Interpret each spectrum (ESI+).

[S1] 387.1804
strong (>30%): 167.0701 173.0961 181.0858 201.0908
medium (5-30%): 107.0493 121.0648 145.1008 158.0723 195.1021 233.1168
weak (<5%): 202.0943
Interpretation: Fragransin B2, C22H28O7, [M+H-H2O]+, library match (level 2). SMILES COc1cc(C2OC(c3cc(OC)c(O)c(OC)c3)C(C)C2C)cc(OC)c1O Regioisomers cannot be ruled out by MS2. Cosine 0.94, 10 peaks. Eluted at 4.0 min.
Peak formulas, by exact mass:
  233.1168: C14H17O3+
  201.0908: C13H13O2+
  195.1021: C11H15O3+
  181.0858: C10H13O3+
  173.0961: C12H13O+
  167.0701: C9H11O3+
  145.1008: C11H13+
  121.0648: C8H9O+
  107.0493: C7H7O+

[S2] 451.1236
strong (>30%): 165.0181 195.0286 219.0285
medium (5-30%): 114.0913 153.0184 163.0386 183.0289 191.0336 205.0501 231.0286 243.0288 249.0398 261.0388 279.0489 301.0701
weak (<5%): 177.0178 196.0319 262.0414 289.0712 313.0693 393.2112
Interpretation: [M+H]+ of C21H22O11. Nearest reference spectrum 2-(3,4-dihydroxyphenyl)-5,7-dihydroxy-6-[3,4,5-trihydroxy-6-(hydroxymethyl)oxan-2-yl]-2,3-dihydrochromen-4-one, O=C1CC(c2ccc(O)c(O)c2)Oc2cc(O)c(C3OC(CO)C(O)C(O)C3O)c(O)c21; the fit is partial, so an isomer is as likely. Eluted at 1.7 min.
Peak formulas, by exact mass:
  301.0701: C16H13O6+
  289.0712: C15H13O6+
  261.0388: C13H9O6+
  249.0398: C12H9O6+
  243.0288: C13H7O5+
  231.0286: C12H7O5+
  219.0285: C11H7O5+
  205.0501: C11H9O4+
  195.0286: C9H7O5+
  191.0336: C10H7O4+
  183.0289: C8H7O5+
  177.0178: C9H5O4+
  165.0181: C8H5O4+
  163.0386: C9H7O3+
  153.0184: C7H5O4+

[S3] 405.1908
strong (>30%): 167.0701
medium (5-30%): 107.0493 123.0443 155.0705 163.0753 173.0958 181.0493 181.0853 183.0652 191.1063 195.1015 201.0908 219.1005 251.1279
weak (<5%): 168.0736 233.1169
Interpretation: Putatively Fragransin B2 (C22H28O7, [M+H]+): c1(OC)cc(C2OC(c3cc(OC)c(O)c(OC)c3)C(C)C2C)cc(OC)c1O. Eluted at 4.0 min.
Peak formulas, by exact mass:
  251.1279: C14H19O4+
  233.1169: C14H17O3+
  201.0908: C13H13O2+
  195.1015: C11H15O3+
  191.1063: C12H15O2+
  183.0652: C9H11O4+
  181.0853: C10H13O3+
  181.0493: C9H9O4+
  173.0958: C12H13O+
  167.0701: C9H11O3+
  163.0753: C10H11O2+
  155.0705: C8H11O3+
  123.0443: C7H7O2+
  107.0493: C7H7O+

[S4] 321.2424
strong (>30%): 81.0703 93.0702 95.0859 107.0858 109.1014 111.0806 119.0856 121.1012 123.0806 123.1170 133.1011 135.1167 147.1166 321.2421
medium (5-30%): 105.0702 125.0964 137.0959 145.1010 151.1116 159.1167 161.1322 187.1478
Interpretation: Formula C20H32O3, ion [M+H]+. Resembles Grindelic acid (O=C(O)CC1(C)CCC2(O1)C(C)=CCC1C(C)(C)CCCC12C) but not peak for peak; possibly an isomer. Eluted at 4.1 min.
Peak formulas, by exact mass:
  321.2421: C20H33O3+ precursor
  187.1478: C14H19+
  161.1322: C12H17+
  159.1167: C12H15+
  147.1166: C11H15+
  145.1010: C11H13+
  137.0959: C9H13O+
  123.0806: C8H11O+
  119.0856: C9H11+
  111.0806: C7H11O+
  109.1014: C8H13+
  107.0858: C8H11+
  105.0702: C8H9+
  95.0859: C7H11+
  93.0702: C7H9+
  81.0703: C6H9+

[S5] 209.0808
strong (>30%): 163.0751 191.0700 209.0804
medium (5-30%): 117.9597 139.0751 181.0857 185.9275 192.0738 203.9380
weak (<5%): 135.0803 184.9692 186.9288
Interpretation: Level 3: C11H12O4 | [M+H]+ | Pyrenocine A or isomer | O=c1cc(OC)c(C(=O)C=CC)c(C)o1. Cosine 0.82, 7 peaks. Eluted at 3.8 min.
Peak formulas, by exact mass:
  209.0804: C11H13O4+ precursor
  191.0700: C11H11O3+
  181.0857: C10H13O3+
  163.0751: C10H11O2+
  139.0751: C8H11O2+
  135.0803: C9H11O+

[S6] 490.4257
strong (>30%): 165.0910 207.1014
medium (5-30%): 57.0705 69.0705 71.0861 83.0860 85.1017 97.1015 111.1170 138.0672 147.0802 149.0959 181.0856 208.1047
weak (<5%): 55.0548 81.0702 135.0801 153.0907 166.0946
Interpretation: Putatively alpha-TOCHOPHERYL ACETATE (C31H52O3, [M+NH4]+): C(CC(C)CCCC(C)CCCC(C)C)CC1(C)CCc2c(C)c(OC(C)=O)c(C)c(C)c2O1 Chain isomers are possible. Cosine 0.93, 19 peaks. Eluted at 9.8 min.
Peak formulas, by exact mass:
  207.1014: C12H15O3+
  165.0910: C10H13O2+
  153.0907: C9H13O2+
  149.0959: C10H13O+
  147.0802: C10H11O+
  135.0801: C9H11O+
  111.1170: C8H15+
  97.1015: C7H13+
  85.1017: C6H13+
  83.0860: C6H11+
  81.0702: C6H9+
  71.0861: C5H11+
  69.0705: C5H9+
  57.0705: C4H9+
  55.0548: C4H7+

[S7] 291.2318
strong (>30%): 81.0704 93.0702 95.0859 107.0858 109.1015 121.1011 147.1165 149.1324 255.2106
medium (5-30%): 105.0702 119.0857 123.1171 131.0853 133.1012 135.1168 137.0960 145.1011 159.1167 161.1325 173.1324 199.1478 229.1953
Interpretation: Dihydrotestosterone, C19H30O2, [M+H]+, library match (level 2). SMILES CC12CCC3C(CCC4CC(=O)CCC43C)C1CCC2O Ambiguous: Androsterone (CC12CCC3C(CCC4CC(O)CCC43C)C1CCC2=O) fits too. Eluted at 5.9 min.
Peak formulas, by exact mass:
  255.2106: C19H27+
  229.1953: C17H25+
  173.1324: C13H17+
  161.1325: C12H17+
  159.1167: C12H15+
  149.1324: C11H17+
  147.1165: C11H15+
  145.1011: C11H13+
  131.0853: C10H11+
  123.1171: C9H15+
  119.0857: C9H11+
  109.1015: C8H13+
  107.0858: C8H11+
  105.0702: C8H9+
  95.0859: C7H11+
  93.0702: C7H9+
  81.0704: C6H9+

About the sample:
Organism: Euphorbiaceae
Acquired on: Q-Exactive Plus
Preparation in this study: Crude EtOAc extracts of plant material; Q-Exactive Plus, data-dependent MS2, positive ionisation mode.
Setting: New Caledonia
Material: plant crude extract
Method: Q-Exactive Plus, ddMS2, positive mode
Extract: ethyl acetate
Study: New Caledonian Euphorbiaceae part1
Accession: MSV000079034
